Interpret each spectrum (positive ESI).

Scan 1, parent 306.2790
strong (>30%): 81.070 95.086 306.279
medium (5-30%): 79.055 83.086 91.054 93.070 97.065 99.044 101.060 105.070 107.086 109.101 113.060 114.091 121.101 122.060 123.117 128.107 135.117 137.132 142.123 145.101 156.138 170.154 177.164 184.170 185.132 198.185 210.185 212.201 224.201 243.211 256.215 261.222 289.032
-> Ion formula C20H36NO+; adduct and structure open. Elutes at 313 s.
Peak assignments: 306.279: C20H36NO+ precursor | 261.222: C18H29O+ | 243.211: C18H27+ | 224.201: C14H26NO+ | 212.201: C13H26NO+ | 210.185: C13H24NO+ | 198.185: C12H24NO+ | 184.170: C11H22NO+ | 177.164: C13H21+ | 170.154: C10H20NO+ | 156.138: C9H18NO+ | 145.101: C11H13+ | 142.123: C8H16NO+ | 137.132: C10H17+ | 135.117: C10H15+ | 128.107: C7H14NO+ | 123.117: C9H15+ | 122.060: C7H8NO+ | 121.101: C9H13+ | 114.091: C6H12NO+ | 109.101: C8H13+ | 107.086: C8H11+ | 105.070: C8H9+ | 97.065: C6H9O+ | 95.086: C7H11+ | 93.070: C7H9+ | 91.054: C7H7+ | 83.086: C6H11+ | 81.070: C6H9+ | 79.055: C6H7+

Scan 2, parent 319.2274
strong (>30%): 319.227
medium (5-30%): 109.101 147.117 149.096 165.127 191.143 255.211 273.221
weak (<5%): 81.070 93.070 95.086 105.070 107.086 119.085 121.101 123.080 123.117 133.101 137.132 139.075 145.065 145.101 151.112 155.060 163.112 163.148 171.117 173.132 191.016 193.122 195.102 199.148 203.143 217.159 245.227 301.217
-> Level 3: related to the [M+H-H2O]+ ion of 7-hydroxy-1,4a-dimethyl-9-oxo-7-propan-2-yl-2,3,4,4b,5,6,10,10a-octahydrophenanthrene-1-carboxylic acid, CC(C)C1(O)C=C2C(=O)CC3C(C)(C(=O)O)CCCC3(C)C2CC1, with +H2 (+2.0157 Da). Ion formula C20H31O3+. Treat the relationship as a lead only. Elutes at 314 s.
Peak assignments: 319.227: C20H31O3+ precursor | 301.217: C20H29O2+ | 273.221: C19H29O+ | 255.211: C19H27+ | 245.227: C18H29+ | 217.159: C15H21O+ | 203.143: C14H19O+ | 199.148: C15H19+ | 191.143: C13H19O+ | 173.132: C13H17+ | 165.127: C11H17O+ | 163.148: C12H19+ | 163.112: C11H15O+ | 151.112: C10H15O+ | 149.096: C10H13O+ | 147.117: C11H15+ | 145.101: C11H13+ | 139.075: C8H11O2+ | 137.132: C10H17+ | 133.101: C10H13+ | 123.117: C9H15+ | 121.101: C9H13+ | 119.085: C9H11+ | 109.101: C8H13+ | 107.086: C8H11+ | 95.086: C7H11+ | 93.070: C7H9+ | 81.070: C6H9+

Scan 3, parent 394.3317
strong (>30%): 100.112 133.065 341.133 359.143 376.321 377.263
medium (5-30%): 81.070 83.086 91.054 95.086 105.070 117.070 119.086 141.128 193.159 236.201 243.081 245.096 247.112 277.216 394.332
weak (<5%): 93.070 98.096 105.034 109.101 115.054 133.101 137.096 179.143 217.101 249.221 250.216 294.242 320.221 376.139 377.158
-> C24H44NO3+; most likely C24H43NO3 as [M+H]+. No structure assigned. Elutes at 317 s.
Peak assignments: 394.332: C24H44NO3+ precursor | 376.321: C24H42NO2+ | 277.216: C18H29O2+ | 250.216: C16H28NO+ | 236.201: C15H26NO+ | 193.159: C13H21O+ | 141.128: C9H17O+ | 137.096: C9H13O+ | 133.101: C10H13+ | 133.065: C9H9O+ | 119.086: C9H11+ | 117.070: C9H9+ | 115.054: C9H7+ | 105.070: C8H9+ | 100.112: C6H14N+ | 98.096: C6H12N+ | 95.086: C7H11+ | 93.070: C7H9+ | 91.054: C7H7+ | 83.086: C6H11+ | 81.070: C6H9+

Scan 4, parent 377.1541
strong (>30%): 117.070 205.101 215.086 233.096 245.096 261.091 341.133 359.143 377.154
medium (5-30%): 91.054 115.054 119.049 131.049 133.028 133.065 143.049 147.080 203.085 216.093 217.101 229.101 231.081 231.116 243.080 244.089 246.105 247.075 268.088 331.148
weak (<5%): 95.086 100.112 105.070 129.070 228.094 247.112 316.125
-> Ion formula C27H21O2+; adduct and structure open. Elutes at 313 s.
Peak assignments: 377.154: C27H21O2+ precursor | 359.143: C27H19O+ | 341.133: C27H17+ | 331.148: C26H19+ | 268.088: C20H12O+• | 261.091: C18H13O2+ | 247.112: C18H15O+ | 247.075: C17H11O2+ | 245.096: C18H13O+ | 243.080: C18H11O+ | 233.096: C17H13O+ | 231.081: C17H11O+ | 229.101: C18H13+ | 217.101: C17H13+ | 216.093: C17H12+• | 215.086: C17H11+ | 205.101: C16H13+ | 203.085: C16H11+ | 147.080: C10H11O+ | 143.049: C10H7O+ | 133.065: C9H9O+ | 133.028: C8H5O2+ | 131.049: C9H7O+ | 129.070: C10H9+ | 119.049: C8H7O+ | 117.070: C9H9+ | 115.054: C9H7+ | 105.070: C8H9+ | 91.054: C7H7+

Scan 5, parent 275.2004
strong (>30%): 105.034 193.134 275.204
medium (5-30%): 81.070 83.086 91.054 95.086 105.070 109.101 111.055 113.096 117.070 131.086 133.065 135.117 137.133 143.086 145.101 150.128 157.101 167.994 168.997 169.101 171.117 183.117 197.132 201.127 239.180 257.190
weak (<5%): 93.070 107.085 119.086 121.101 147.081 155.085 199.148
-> Ion formula C18H27O2+; adduct and structure open. Elutes at 315 s.
Peak assignments: 275.204: C18H27O2+ precursor | 257.190: C18H25O+ | 239.180: C18H23+ | 201.127: C14H17O+ | 199.148: C15H19+ | 197.132: C15H17+ | 171.117: C13H15+ | 157.101: C12H13+ | 147.081: C10H11O+ | 145.101: C11H13+ | 143.086: C11H11+ | 137.133: C10H17+ | 135.117: C10H15+ | 133.065: C9H9O+ | 131.086: C10H11+ | 121.101: C9H13+ | 119.086: C9H11+ | 117.070: C9H9+ | 113.096: C7H13O+ | 109.101: C8H13+ | 107.085: C8H11+ | 105.070: C8H9+ | 105.034: C7H5O+ | 95.086: C7H11+ | 93.070: C7H9+ | 91.054: C7H7+ | 83.086: C6H11+ | 81.070: C6H9+

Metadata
Species: Marinobacter
MS platform: Q Exactive
Preparation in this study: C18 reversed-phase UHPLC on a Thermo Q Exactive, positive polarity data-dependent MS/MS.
Treatment: iron 3 mM
Study: Bacterial inhibitory zone exp 20190118
